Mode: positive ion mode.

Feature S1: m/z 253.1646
103.0757:100[C5H11O2+] 89.0602:76[C4H9O2+] 133.0859:38 147.1035:16 253.1653:11[C11H25O6+ (precursor)] 87.0445:7[C4H7O2+] 104.0802:6 149.0711:6 192.0768:5 193.0979:5 125.1074:5 175.0503:4 213.9260:4 90.0646:4 177.1147:4 210.0902:4 175.0890:3 136.0772:3 209.1410:3 134.0910:3 193.0635:3 107.0715:2 178.0625:2 195.1393:2 208.0987:2 237.0881:1 148.1065:1
Ion C11H25O6+, likely [M+H]+ of C11H24O6; structure open. Class: Organooxygen compounds. Confidence 1.00. Elutes at 1.7 min.
Possible structures for C11H24O6 [M+H]+ (probability): 2,5,8,11,14-Pentaoxahexadecan-16-ol, COCCOCCOCCOCCOCCO, p=19% | not listed, p=81%

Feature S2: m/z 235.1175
173.0807:100[C8H13O4+ (C2H6O2 lost)] 111.0443:61[C6H7O2+] 155.0701:56 217.1068:49[C10H17O5+ (H2O lost)] 101.0600:34[C5H9O2+] 129.0547:23[C6H9O3+] 83.0497:13[C5H7O+] 174.0841:12 89.0602:8[C4H9O2+] 199.0963:7[C10H15O4+ (2 H2O lost)] 218.1103:7 156.0735:6 147.0650:6[C6H11O4+ (C4H8O2 lost)] 107.0705:5[C4H11O3+] 112.0476:5 127.0754:2 102.0633:2 85.0653:2 130.0580:2 89.0238:1
Ion C10H19O6+, likely [M+H]+ of C10H18O6; structure open. Class: Hydroxy acids and derivatives. Confidence 1.00. Elutes at 1.9 min.
Possible structures for C10H18O6 [M+H]+ (probability): 6-[2-(2-hydroxyethoxy)ethoxy]-6-oxohexanoic acid, O=C(O)CCCCC(=O)OCCOCCO, p=52% | bis(2-hydroxyethyl) hexanedioate, O=C(CCCCC(=O)OCCO)OCCO, p=18% | not listed, p=30%

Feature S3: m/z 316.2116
102.0917:100[C5H12NO+] 316.2115:56[C16H30NO5+ (precursor)] 123.1169:22[C9H15+] 103.0962:7 81.0704:6[C6H9+] 84.0814:4[C5H10N+] 115.0395:4[C5H7O3+] 86.0977:4 128.1086:3 116.1086:3 123.0932:2 124.1220:2 216.1259:2 199.1814:1 87.0453:1
Ion C16H30NO5+, likely [M+H]+ of C16H29NO5; structure open. Class: Fatty Acyls. Confidence 0.91. Elutes at 1.6 min.
Possible structures for C16H29NO5 [M+H]+ (probability): COC(=O)CCC(=O)OCCN1C(C)(C)CC(O)CC1(C)C, p=11% | CC1(C)CC(OC(=O)CCCC(=O)O)CC(C)(C)N1CCO (in silico), p=3% | COC(=O)CCC(=O)OC1CC(C)(C)N(CCO)C(C)(C)C1 (in silico), p=3% | not listed, p=83%

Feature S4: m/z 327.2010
89.0602:100[C4H9O2+] 133.0859:57 177.1120:12[C8H17O4+] 327.2009:7[C14H31O8+ (precursor)] 90.0635:5 134.0894:5 87.0446:4 107.0704:2 239.1488:2 283.1743:2 99.0445:1 178.1156:1 167.0809:1 149.0711:1 221.1384:1 120.0810:1
Ion formula C14H31O8+; adduct and structure open. Class: Organooxygen compounds. Confidence 1.00. Elutes at 1.8 min.

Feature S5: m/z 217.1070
155.0701:100 173.0807:89[C8H13O4+ (C2H4O lost)] 111.0443:71[C6H7O2+] 217.1068:67[C10H17O5+ (precursor)] 83.0497:16[C5H7O+] 101.0600:15[C5H9O2+] 129.0546:13[C6H9O3+ (C4H8O2 lost)] 156.0735:11 89.0602:11[C4H9O2+] 199.0963:10[C10H15O4+ (H2O lost)] 174.0840:10 112.0476:6 127.0754:5[C7H11O2+ (C3H6O3 lost)] 85.0653:3 83.0861:2 89.0237:2 113.0598:2 87.0446:2 200.0996:1 111.0805:1 137.0595:1 130.0580:1 84.0530:1 147.0647:1
Ion formula C10H17O5+; adduct and structure open. Confidence 0.99. Elutes at 1.9 min.

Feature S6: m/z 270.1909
103.0757:100[C5H11O2+] 89.0602:67[C4H9O2+] 253.1643:65[C11H25O6+ (NH3 lost)] 123.0918:47 133.0859:45 147.1015:29[C7H15O3+] 254.1677:10 177.1121:9[C8H17O4+ (C3H11NO2 lost)] 104.0790:6 90.0635:4 209.1382:3 134.0892:3 148.1048:3 165.1121:3 149.0706:2 108.0684:2 156.1745:2 124.0950:2 106.0655:1 107.0706:1 186.2211:1 178.1153:1 84.9601:1
Best structure, with high confidence: 2,5,8,11,14-Pentaoxahexadecan-16-ol, COCCOCCOCCOCCOCCO (C11H24O6, [M+NH4]+). Class: Organooxygen compounds. Confidence 0.91. Elutes at 1.7 min.
Possible structures for C11H24O6 [M+NH4]+ (probability): 2,5,8,11,14-Pentaoxahexadecan-16-ol, COCCOCCOCCOCCOCCO, p=91% | not listed, p=9%

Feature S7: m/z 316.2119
102.0917:100[C5H12NO+] 316.2114:54[C16H30NO5+ (precursor)] 123.1169:21[C9H15+] 103.0949:7 123.0921:5 84.0813:5[C5H10N+] 81.0704:4[C6H9+] 115.0391:4[C5H7O3+] 128.1070:4[C7H14NO+] 124.0954:3 184.1695:2 124.1202:2 133.0493:2 167.1177:1 95.0856:1
Ion C16H30NO5+, likely [M+H]+ of C16H29NO5; structure open. Confidence 0.92. Elutes at 1.7 min.
Possible structures for C16H29NO5 [M+H]+ (probability): COC(=O)CCC(=O)OCCN1C(C)(C)CC(O)CC1(C)C, p=11% | CC1(C)CC(OC(=O)CCCC(=O)O)CC(C)(C)N1CCO (in silico), p=3% | COC(=O)CCC(=O)OC1CC(C)(C)N(CCO)C(C)(C)C1 (in silico), p=3% | not listed, p=83%

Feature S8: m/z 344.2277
89.0602:100[C4H9O2+] 133.0859:74 327.2009:38[C14H31O8+ (NH3 lost)] 177.1120:19[C8H17O4+] 328.2043:8 134.0892:6 90.0635:5 283.1749:4 239.1487:3 87.0446:3 221.1384:3 178.1154:2 107.0706:2 195.1226:1 131.0704:1
Best structure, with high confidence: heptaethylene glycol, OCCOCCOCCOCCOCCOCCOCCO (C14H30O8, [M+NH4]+). Class: Organooxygen compounds. Confidence 0.96. Elutes at 1.9 min.
Possible structures for C14H30O8 [M+NH4]+ (probability): heptaethylene glycol, OCCOCCOCCOCCOCCOCCOCCO, p=96% | not listed, p=4%

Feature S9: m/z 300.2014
89.0602:100[C4H9O2+] 133.0859:64 283.1747:51[C12H27O7+ (NH3 lost)] 177.1120:16 284.1784:10 149.0712:7 134.0909:5 90.0645:5 239.1491:5[C10H23O6+ (C2H7NO lost)] 195.1259:4 136.0635:4 107.0718:3 283.1466:3 87.0453:2 178.1168:2 151.0880:2 193.0989:1 177.0659:1
Best structure, with high confidence: Hexaethylene glycol, OCCOCCOCCOCCOCCOCCO (C12H26O7, [M+NH4]+). Class: Organooxygen compounds. Confidence 0.93. Elutes at 1.3 min.
Possible structures for C12H26O7 [M+NH4]+ (probability): Hexaethylene glycol, OCCOCCOCCOCCOCCOCCO, p=93% | not listed, p=7%

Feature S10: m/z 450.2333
155.0702:100 433.2068:81[C20H33O10+ (NH3 lost)] 434.2100:25 173.0832:24[C11H11NO+•] 217.1070:15[C10H17O5+] 111.0443:12[C6H7O2+] 389.1809:9[C18H29O9+ (C2H7NO lost)] 156.0759:9 83.0506:5 127.0768:4 433.1502:3 390.1887:3 129.0565:3 435.2184:3 199.0982:2 174.0861:2 101.0609:1 218.1126:1 113.0612:1 83.0865:1 345.1599:1 137.0607:1 261.1360:1
Ion formula C20H36NO10+; adduct and structure open. Class: Carboxylic acids and derivatives. Confidence 0.99. Elutes at 1.4 min.

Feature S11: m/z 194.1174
194.1175:100[C11H16NO2+ (precursor)] 135.0441:52[C8H7O2+ (C3H9N lost)] 172.9523:11 89.0603:10 170.9756:5 188.9276:5 177.1047:5 136.0475:5 107.0495:4[C7H7O+ (C4H9NO lost)] 190.9640:4 109.9602:3 142.9801:3 141.9723:3 133.0877:2 112.1136:2 154.9438:2 170.9161:2 114.1287:1 149.9625:1 177.0676:1 151.0878:1 107.0713:1 149.0721:1 149.0612:1 93.0711:1 118.9556:1 109.9531:1 84.9612:1 172.9787:1 171.9604:1 126.9734:1 178.0612:1 115.0508:1
Ion formula C11H16NO2+; adduct and structure open. Confidence 0.99. Elutes at 1.5 min.

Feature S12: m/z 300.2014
89.0602:100[C4H9O2+] 133.0859:66 283.1748:61[C12H27O7+ (NH3 lost)] 177.1121:19 284.1786:10 151.0886:8 134.0911:7 123.0934:5 90.0645:5 239.1496:4[C10H23O6+ (C2H7NO lost)] 195.1230:4[C8H19O5+] 136.0631:4 283.1470:4 107.0716:3 243.0880:2 178.1176:1 135.0568:1 214.0609:1 87.0452:1 90.0592:1
Best structure, with high confidence: Hexaethylene glycol, OCCOCCOCCOCCOCCOCCO (C12H26O7, [M+NH4]+). Confidence 0.93. Elutes at 1.6 min.
Possible structures for C12H26O7 [M+NH4]+ (probability): Hexaethylene glycol, OCCOCCOCCOCCOCCOCCO, p=93% | not listed, p=7%

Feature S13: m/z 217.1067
155.0702:100 217.1064:80[C10H17O5+ (precursor)] 173.0808:60[C8H13O4+ (C2H4O lost)] 111.0444:47[C6H7O2+] 194.9435:41 129.0548:18[C6H9O3+ (C4H8O2 lost)] 83.0497:13[C5H7O+] 101.0601:12[C5H9O2+] 156.0733:10 199.0967:8[C10H15O4+ (H2O lost)] 172.9526:7 89.0603:7[C4H9O2+] 174.0841:6 127.0752:5[C7H11O2+ (C3H6O3 lost)] 195.9431:5 212.9536:4 87.0445:4[C4H7O2+] 112.0478:4 85.0652:4 113.0596:3 201.0655:3 89.0237:3 198.1126:3 83.0860:3 162.1490:3 170.1173:3 172.1331:2 176.9335:2 193.9476:2
Ion formula C10H17O5+; adduct and structure open. Confidence 0.99. Elutes at 1.3 min.

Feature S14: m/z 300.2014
89.0602:100[C4H9O2+] 133.0859:61 283.1748:48[C12H27O7+ (NH3 lost)] 177.1121:18 284.1782:8 134.0892:5 90.0636:5 239.1489:4 107.0707:3 195.1229:3 151.0864:3 87.0448:3 136.0618:2 149.0709:2 151.0969:2 243.0869:1
Best structure, with high confidence: Hexaethylene glycol, OCCOCCOCCOCCOCCOCCO (C12H26O7, [M+NH4]+). Class: Organooxygen compounds. Confidence 0.94. Elutes at 1.4 min.
Possible structures for C12H26O7 [M+NH4]+ (probability): Hexaethylene glycol, OCCOCCOCCOCCOCCOCCO, p=94% | not listed, p=6%

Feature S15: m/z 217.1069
155.0702:100 217.1068:78[C10H17O5+ (precursor)] 173.0809:50[C8H13O4+ (C2H4O lost)] 111.0444:41[C6H7O2+] 194.9434:26 129.0547:17[C6H9O3+ (C4H8O2 lost)] 83.0497:15[C5H7O+] 101.0602:11[C5H9O2+] 156.0734:11 127.0754:7[C7H11O2+ (C3H6O3 lost)] 199.0988:6 174.0841:5 89.0603:5[C4H9O2+] 172.9526:5 87.0444:4[C4H7O2+] 172.1335:4 83.0861:4 112.0473:4 89.0237:4 85.0654:4 162.1489:3 191.0820:3 113.0597:2 195.9436:2 193.9479:2 100.0759:2 212.9536:2 86.0968:2 176.9333:2 130.0581:2 173.1062:2 111.0804:2 201.1030:2 126.1288:1 137.0597:1
Ion formula C10H17O5+; adduct and structure open. Confidence 0.99. Elutes at 1.6 min.

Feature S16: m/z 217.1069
155.0701:100 173.0807:89[C8H13O4+ (C2H4O lost)] 217.1069:70[C10H17O5+ (precursor)] 111.0443:68[C6H7O2+] 129.0546:16[C6H9O3+ (C4H8O2 lost)] 83.0497:16[C5H7O+] 101.0600:15[C5H9O2+] 156.0735:11 89.0602:11[C4H9O2+] 199.0963:10[C10H15O4+ (H2O lost)] 174.0841:10 112.0476:5 127.0754:5[C7H11O2+ (C3H6O3 lost)] 89.0238:3 85.0653:3 113.0598:2 83.0860:2 87.0445:2 200.0997:2 147.0649:1 130.0580:1 111.0802:1 137.0596:1 84.0529:1
Ion formula C10H17O5+; adduct and structure open. Confidence 0.99. Elutes at 1.8 min.

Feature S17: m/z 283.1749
89.0602:100[C4H9O2+] 133.0859:46 262.0177:12 173.9975:10 177.1120:8[C8H17O4+] 283.1750:7[C12H27O7+ (precursor)] 90.0645:6 189.9922:5 134.0910:5 239.1530:4 87.0455:3 107.0718:3 171.9837:3 195.1249:1 153.9730:1 81.0712:1
Neutral formula C12H26O7 ([M+H]+); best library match Hexaethylene glycol, SMILES O(CCOCCO)CCOCCOCCOCCO. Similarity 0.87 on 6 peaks. Elutes at 1.3 min.

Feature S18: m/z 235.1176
173.0808:100[C8H13O4+ (C2H6O2 lost)] 155.0701:65 111.0443:57[C6H7O2+] 217.1068:48[C10H17O5+ (H2O lost)] 101.0600:33[C5H9O2+] 129.0547:26[C6H9O3+] 213.9225:24 102.0917:17 83.0497:12[C5H7O+] 174.0867:11 86.0605:10 156.0757:9 219.0764:9 89.0611:8 147.0671:7 218.1144:7 168.1382:7 163.0282:6 100.0761:6 123.1168:6[C9H15+] 199.0998:6 201.9224:6 175.0504:5 208.1237:5 214.0889:4 203.9411:4 183.9146:4 107.0717:4 127.0771:4 112.0489:4 169.9353:3 219.9363:3 173.0607:3 149.0734:3 192.0791:3 231.9357:2
Ion C10H19O6+, likely [M+H]+ of C10H18O6; structure open. Confidence 0.99. Elutes at 2.0 min.
Possible structures for C10H18O6 [M+H]+ (probability): 6-[2-(2-hydroxyethoxy)ethoxy]-6-oxohexanoic acid, O=C(O)CCCCC(=O)OCCOCCO, p=10% | bis(2-hydroxyethyl) hexanedioate, O=C(CCCCC(=O)OCCO)OCCO, p=6% | not listed, p=84%

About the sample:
Source: Homo sapiens
Instrument: Q Exactive
Preparation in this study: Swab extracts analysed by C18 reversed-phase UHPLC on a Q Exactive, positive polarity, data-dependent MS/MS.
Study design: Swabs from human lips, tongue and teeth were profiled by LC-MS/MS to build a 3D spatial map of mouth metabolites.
Method: C18 RP-UHPLC, Q Exactive, positive mode
Material: mouth swab
Study: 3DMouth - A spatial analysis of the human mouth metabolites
